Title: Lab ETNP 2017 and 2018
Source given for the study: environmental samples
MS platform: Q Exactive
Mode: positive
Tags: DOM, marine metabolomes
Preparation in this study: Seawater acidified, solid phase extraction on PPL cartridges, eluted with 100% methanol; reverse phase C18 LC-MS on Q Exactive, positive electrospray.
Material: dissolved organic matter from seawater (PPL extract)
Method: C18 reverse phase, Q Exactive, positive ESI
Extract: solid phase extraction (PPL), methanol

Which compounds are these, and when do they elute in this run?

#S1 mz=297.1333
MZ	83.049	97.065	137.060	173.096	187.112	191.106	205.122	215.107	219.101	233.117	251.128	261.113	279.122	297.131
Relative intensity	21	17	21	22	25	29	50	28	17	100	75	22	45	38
label	C5H7O+	C6H9O+	-	C12H13O+	C13H15O+	C12H15O2+	C13H17O2+ (C2H4O4 lost)	C14H15O2+ (CH6O4 lost)	-	C14H17O3+ (CH2O2 + H2O lost)	C14H19O4+ (CH2O2 lost)	C15H17O4+ (2 H2O lost)	C15H19O5+ (H2O lost)	C15H21O6+ precursor
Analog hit: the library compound | CC1C(=O)OC2C1CCC1(C)C(=O)C(=O)C(O)C(C)C21 | [M+H]+ | delta +15.9949 | +O. Formula C15H20O6, [M+H]+. The scaffold is a hypothesis. Eluted at 4.7 min.

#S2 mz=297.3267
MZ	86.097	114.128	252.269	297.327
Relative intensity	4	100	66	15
label	C5H12N+	C7H16N+	C17H34N+ (C2H7N lost)	C19H41N2+ precursor
Ion C19H41N2+, likely [M+H]+ of C19H40N2; structure open. Likely class: Organonitrogen compounds. Estimated probability 0.96. Eluted at 6.9 min.
Possible structures for C19H40N2 [M+H]+ (probability): CN(C)CCCCCNC1CCCCCCCCCCC1 (in silico): 0.13; something else: 0.87

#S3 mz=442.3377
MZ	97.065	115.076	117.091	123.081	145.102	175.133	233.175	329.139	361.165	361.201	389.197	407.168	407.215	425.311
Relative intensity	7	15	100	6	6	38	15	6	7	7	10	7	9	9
label	C6H9O+	C6H11O2+	C6H13O2+	C8H11O+	-	C9H19O3+	C12H25O4+	-	-	-	-	-	-	C21H45O8+ (NH3 lost)
Ion formula C21H48NO8+; adduct and structure open. Another ion of the same compound would help confirm this. Estimated probability 0.91. Eluted at 7.1 min.

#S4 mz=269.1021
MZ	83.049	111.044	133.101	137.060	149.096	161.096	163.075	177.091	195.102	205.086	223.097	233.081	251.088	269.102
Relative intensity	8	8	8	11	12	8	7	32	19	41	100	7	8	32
label	C5H7O+	C6H7O2+	-	C8H9O2+	C10H13O+	C11H13O+	C10H11O2+	C11H13O2+ (C2H4O4 lost)	C11H15O3+ (C2H2O3 lost)	C12H13O3+ (CH2O2 + H2O lost)	C12H15O4+ (CH2O2 lost)	C13H13O4+ (2 H2O lost)	-	C13H17O6+ precursor
Ion C13H17O6+, likely [M+H]+ of C13H16O6; structure open. Estimated probability 0.88. Eluted at 3.7 min.

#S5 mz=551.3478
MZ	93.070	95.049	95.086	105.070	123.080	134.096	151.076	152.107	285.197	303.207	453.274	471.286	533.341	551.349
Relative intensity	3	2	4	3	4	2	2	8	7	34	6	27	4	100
label	C7H9+	C6H7O+	C7H11+	C8H9+	C8H11O+	C9H12N+	C9H11O2+	C9H14NO+	C18H25N2O+	C18H27N2O2+	C27H37N2O4+ (C6H10O lost)	C27H39N2O5+ (C6H8 lost)	-	C33H47N2O5+ precursor
Ion formula C33H47N2O5+; adduct and structure open. Estimated probability 0.97. Eluted at 7.5 min.

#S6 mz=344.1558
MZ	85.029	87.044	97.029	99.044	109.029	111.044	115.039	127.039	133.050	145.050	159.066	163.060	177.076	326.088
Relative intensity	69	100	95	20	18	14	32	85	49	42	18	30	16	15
label	C4H5O2+	C4H7O2+	C5H5O2+	C5H7O2+	C6H5O2+	C6H7O2+	C5H7O3+	C6H7O3+	C5H9O4+	C6H9O4+	C7H11O4+	C6H11O5+	C7H13O5+	-
Ion C12H26NO10+, likely [M+NH4]+ of C12H22O10; structure open. Likely class: Organooxygen compounds. Estimated probability 0.99. Eluted at 0.9 min.

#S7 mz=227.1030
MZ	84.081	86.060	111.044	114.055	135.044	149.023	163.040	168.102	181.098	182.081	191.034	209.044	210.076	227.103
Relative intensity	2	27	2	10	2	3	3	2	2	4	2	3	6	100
label	C5H10N+	C4H8NO+	C6H7O2+	C5H8NO2+	C8H7O2+ (C2H8N2O2 lost)	C8H5O3+ (C2H10N2O lost)	-	C9H14NO2+ (CHNO2 lost)	C9H13N2O2+ (CH2O2 lost)	C9H12NO3+ (CH3NO lost)	-	-	C10H12NO4+ (NH3 lost)	C10H15N2O4+ precursor
Ion C10H15N2O4+, likely [M+H]+ of C10H14N2O4; structure open. Likely class: Carboxylic acids and derivatives. Estimated probability 0.81. Eluted at 0.9 min.

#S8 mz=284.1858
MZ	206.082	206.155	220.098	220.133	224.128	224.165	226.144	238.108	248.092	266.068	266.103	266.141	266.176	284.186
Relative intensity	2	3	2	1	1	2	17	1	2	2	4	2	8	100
label	-	C13H20NO+ (C2H6O3 lost)	-	C13H18NO2+ (C2H8O2 lost)	C12H18NO3+ (C3H8O lost)	C13H22NO2+ (C2H4O2 lost)	C12H20NO3+ (C3H6O lost)	-	-	-	-	-	C15H24NO3+ (H2O lost)	C15H26NO4+ precursor
Ion formula C15H26NO4+; adduct and structure open. Estimated probability 0.91. Eluted at 1.9 min.

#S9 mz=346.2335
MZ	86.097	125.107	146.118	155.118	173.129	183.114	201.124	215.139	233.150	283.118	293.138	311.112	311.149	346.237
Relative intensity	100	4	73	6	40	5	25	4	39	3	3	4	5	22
label	C5H12N+	-	C7H16NO2+	C8H15N2O+	C8H17N2O2+	C9H15N2O2+	C9H17N2O3+	-	C10H21N2O4+	-	-	-	-	C16H32N3O5+ precursor
Ion C16H32N3O5+, likely [M+H]+ of C16H31N3O5; structure open. Estimated probability 0.94. Eluted at 5.2 min.

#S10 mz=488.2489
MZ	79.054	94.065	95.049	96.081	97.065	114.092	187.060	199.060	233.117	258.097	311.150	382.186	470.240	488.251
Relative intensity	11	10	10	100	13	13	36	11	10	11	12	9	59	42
label	C6H7+	C6H8N+	C6H7O+	C6H10N+	C6H9O+	C6H12NO+	C8H11O5+	C9H11O5+	C14H17O3+	C11H16NO6+	C16H23O6+	C19H28NO7+	C23H36NO9+ (H2O lost)	C23H38NO10+ precursor
Ion formula C23H38NO10+; adduct and structure open. Estimated probability 0.98. Eluted at 5.2 min.

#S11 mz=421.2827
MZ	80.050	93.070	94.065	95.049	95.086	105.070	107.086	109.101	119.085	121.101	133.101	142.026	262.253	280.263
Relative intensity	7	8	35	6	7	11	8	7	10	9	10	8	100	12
label	C5H6N+	C7H9+	C6H8N+	C6H7O+	C7H11+	C8H9+	C8H11+	C8H13+	C9H11+	C9H13+	-	C2H9NO4P+	C18H32N+	C18H34NO+
Ion C20H42N2O5P+, likely [M+H]+ of C20H41N2O5P; structure open. Likely class: Organic phosphoric acids and derivatives. Estimated probability 0.94. Eluted at 8.7 min.
Possible structures for C20H41N2O5P [M+H]+ (probability): CCCCCCCCCC=CCCC=CC(O)C(N)COP(=O)(O)OCCN (in silico): 0.16; something else: 0.84

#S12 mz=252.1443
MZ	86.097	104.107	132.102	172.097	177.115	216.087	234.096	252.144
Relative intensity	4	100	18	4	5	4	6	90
label	C5H12N+	C5H14NO+	C6H14NO2+	-	-	-	-	C10H22NO6+ precursor
Tentative composition C10H22NO6+. Estimated probability 0.80. Eluted at 0.7 min.

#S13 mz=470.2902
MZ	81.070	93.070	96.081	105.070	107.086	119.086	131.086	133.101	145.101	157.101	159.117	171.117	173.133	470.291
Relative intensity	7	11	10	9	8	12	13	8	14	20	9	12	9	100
label	C6H9+	C7H9+	C6H10N+	C8H9+	C8H11+	C9H11+	C10H11+	-	-	C12H13+	C12H15+	C13H15+	C13H17+	C28H40NO5+ precursor
Ion formula C28H40NO5+; adduct and structure open. Estimated probability 0.99. Eluted at 7.4 min.

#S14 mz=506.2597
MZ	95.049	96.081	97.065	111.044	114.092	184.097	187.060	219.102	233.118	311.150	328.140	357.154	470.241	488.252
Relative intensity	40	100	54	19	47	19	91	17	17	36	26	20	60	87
label	C6H7O+	C6H10N+	C6H9O+	C6H7O2+	C6H12NO+	C9H14NO3+	C8H11O5+	C13H15O3+	C14H17O3+	C16H23O6+	C15H22NO7+	C17H25O8+	-	-
Ion C23H40NO11+, likely [M+H]+ of C23H39NO11; structure open. Estimated probability 0.99. Eluted at 4.1 min.

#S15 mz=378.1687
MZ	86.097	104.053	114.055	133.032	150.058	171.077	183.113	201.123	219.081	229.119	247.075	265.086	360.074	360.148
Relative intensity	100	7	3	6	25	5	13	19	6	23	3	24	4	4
label	C5H12N+	C4H10NS+	-	C5H9O2S+	C5H12NO2S+	C7H11N2O3+	C9H15N2O2+	C9H17N2O3+	C8H15N2O3S+	C10H17N2O4+	-	C9H17N2O5S+	-	-
Ion C15H28N3O6S+, likely [M+H]+ of C15H27N3O6S; structure open. Likely class: Polypeptides. Estimated probability 0.97. Eluted at 3.4 min.
Possible structures for C15H27N3O6S [M+H]+ (probability): Ile-Asp-Met, CCC(C)C(N)C(=O)NC(CC(=O)O)C(=O)NC(CCSC)C(=O)O: 0.50; something else: 0.50

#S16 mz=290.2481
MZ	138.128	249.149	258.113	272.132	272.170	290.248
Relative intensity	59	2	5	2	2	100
label	C9H16N+	-	-	-	-	C19H32NO+ precursor
Ion formula C19H32NO+; adduct and structure open. Estimated probability 0.96. Eluted at 7.3 min.

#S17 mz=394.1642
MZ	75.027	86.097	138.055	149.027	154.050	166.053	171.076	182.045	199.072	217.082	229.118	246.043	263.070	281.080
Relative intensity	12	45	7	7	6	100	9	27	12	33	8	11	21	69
label	C3H7S+	C5H12N+	C7H8NO2+	C5H9O3S+	C7H8NO3+	C5H12NO3S+	C7H11N2O3+	C8H8NO4+	C8H11N2O4+	C8H13N2O5+	C10H17N2O4+	C9H12NO5S+	C9H15N2O5S+	C9H17N2O6S+
Ion C15H28N3O7S+, likely [M+H]+ of C15H27N3O7S; structure open. Likely class: Polypeptides. Estimated probability 1.00. Eluted at 1.0 min.
Possible structures for C15H27N3O7S [M+H]+ (probability): CCC(C)C(N)C(=O)NC(CC(=O)O)C(=O)NC(CCS(C)=O)C(=O)O (in silico): 0.12; CC(C)CC(N)C(=O)NC(CC(=O)O)C(=O)NC(CCS(C)=O)C(=O)O (in silico): 0.08; something else: 0.80

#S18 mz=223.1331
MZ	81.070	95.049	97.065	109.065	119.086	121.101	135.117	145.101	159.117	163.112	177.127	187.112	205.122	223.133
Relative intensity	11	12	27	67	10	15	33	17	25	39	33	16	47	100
label	C6H9+	-	C6H9O+	C7H9O+	C9H11+	C9H13+	C10H15+ (C3H4O3 lost)	-	C12H15+ (CH2O2 + H2O lost)	C11H15O+ (C2H4O2 lost)	C12H17O+ (CH2O2 lost)	C13H15O+ (2 H2O lost)	C13H17O2+ (H2O lost)	C13H19O3+ precursor
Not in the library, but it fragments like Terrecyclic Acid (C=C1C(=O)CC2C3CCC(C(=O)O)C12CC3(C)C) offset by -26.0157 = -C2H2. So [M+H]+ of C13H18O3. Treat the relationship as a lead only. Eluted at 4.4 min.

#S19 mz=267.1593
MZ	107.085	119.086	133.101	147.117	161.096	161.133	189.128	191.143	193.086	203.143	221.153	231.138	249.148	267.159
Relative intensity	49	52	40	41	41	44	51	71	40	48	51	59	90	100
label	C8H11+	C9H11+	-	C11H15+	C11H13O+	C12H17+	C13H17O+ (C2H6O3 lost)	C13H19O+ (C2H4O3 lost)	-	C14H19O+ (CH2O2 + H2O lost)	C14H21O2+ (CH2O2 lost)	C15H19O2+ (2 H2O lost)	C15H21O3+ (H2O lost)	C15H23O4+ precursor
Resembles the [M+H-H2O]+ spectrum of artemisinin (CC1CCC2C(C)C(=O)OC3OC4(C)CCC1C32OO4, m/z 265.1434); the precursor differs by +H2. That gives C15H23O4+. Reads as two more hydrogens (a reduced form). The scaffold is a hypothesis. Eluted at 7.1 min.

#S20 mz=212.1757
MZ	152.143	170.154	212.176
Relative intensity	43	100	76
label	C10H18N+ (CH4N2O lost)	C10H20NO+ (CH2N2 lost)	C11H22N3O+ precursor
Ion C11H22N3O+, likely [M+H]+ of C11H21N3O; structure open. Estimated probability 0.82. Eluted at 5.6 min.

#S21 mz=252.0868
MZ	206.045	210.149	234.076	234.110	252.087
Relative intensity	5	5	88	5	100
label	C10H8NO4+ (C2H6O lost)	-	C12H12NO4+ (H2O lost)	-	C12H14NO5+ precursor
Ion formula C12H14NO5+; adduct and structure open. Estimated probability 1.00. Eluted at 4.4 min.

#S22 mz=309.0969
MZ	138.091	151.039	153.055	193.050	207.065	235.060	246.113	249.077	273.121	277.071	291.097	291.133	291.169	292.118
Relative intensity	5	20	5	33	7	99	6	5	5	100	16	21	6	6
label	-	C8H7O3+	C8H9O3+	C10H9O4+	C11H11O4+	C12H11O5+ (C3H6O2 lost)	-	-	-	C14H13O6+ (CH4O lost)	-	-	-	-
Ion C15H17O7+, likely [M+H]+ of C15H16O7; structure open. Estimated probability 0.96. Eluted at 3.3 min.

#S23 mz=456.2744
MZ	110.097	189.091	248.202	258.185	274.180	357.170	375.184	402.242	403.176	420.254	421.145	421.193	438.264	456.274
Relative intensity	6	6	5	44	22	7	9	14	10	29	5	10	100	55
label	C7H12N+	C12H13O2+	C16H26NO+	C17H24NO+	C17H24NO2+	C21H25O5+ (C6H13N lost)	-	C27H32NO2+ (3 H2O lost)	-	C27H34NO3+ (2 H2O lost)	-	-	C27H36NO4+ (H2O lost)	C27H38NO5+ precursor
Ion formula C27H38NO5+; adduct and structure open. Estimated probability 0.91. Eluted at 6.0 min.

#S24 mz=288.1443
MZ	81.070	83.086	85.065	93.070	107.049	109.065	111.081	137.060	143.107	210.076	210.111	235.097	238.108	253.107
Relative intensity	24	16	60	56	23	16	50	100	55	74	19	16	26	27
label	C6H9+	C6H11+	C5H9O+	C7H9+	C7H7O+	C7H9O+	C7H11O+	C8H9O2+	C8H15O2+	C10H12NO4+ (C3H10O2 lost)	-	C13H15O4+ (2 H2O + NH3 lost)	C12H16NO4+ (CH6O2 lost)	C13H17O5+ (H2O + NH3 lost)
Ion formula C13H22NO6+; adduct and structure open. Estimated probability 0.99. Eluted at 3.4 min.

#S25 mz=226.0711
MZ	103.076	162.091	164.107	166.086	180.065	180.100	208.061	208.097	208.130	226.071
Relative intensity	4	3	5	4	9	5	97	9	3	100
label	-	-	-	-	C9H10NO3+ (CH2O2 lost)	-	C10H10NO4+ (H2O lost)	-	-	C10H12NO5+ precursor
Ion C10H12NO5+, likely [M+H]+ of C10H11NO5; structure open. Estimated probability 0.97. Eluted at 2.8 min.

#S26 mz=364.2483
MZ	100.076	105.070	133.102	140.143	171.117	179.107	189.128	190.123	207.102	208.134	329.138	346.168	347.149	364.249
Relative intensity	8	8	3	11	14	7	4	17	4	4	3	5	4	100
label	C5H10NO+	C8H9+	-	C9H18N+	C13H15+	C11H15O2+	C13H17O+	C12H16NO+	C12H15O3+	C12H18NO2+	-	-	-	C21H34NO4+ precursor
Tentative composition C21H34NO4+. Estimated probability 0.77. Eluted at 6.1 min.

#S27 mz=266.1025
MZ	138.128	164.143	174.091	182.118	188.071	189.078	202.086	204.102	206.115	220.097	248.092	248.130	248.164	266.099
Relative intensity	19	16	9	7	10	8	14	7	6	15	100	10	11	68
label	-	-	C11H12NO+ (C2H4O4 lost)	C10H16NO2+ (C3O3 lost)	C11H10NO2+ (C2H6O3 lost)	-	C12H12NO2+ (CH2O2 + H2O lost)	C12H14NO2+ (CH2O3 lost)	-	C12H14NO3+ (CH2O2 lost)	C13H14NO4+ (H2O lost)	-	-	-
Ion C13H16NO5+, likely [M+H]+ of C13H15NO5; structure open. Estimated probability 0.89. Eluted at 1.7 min.
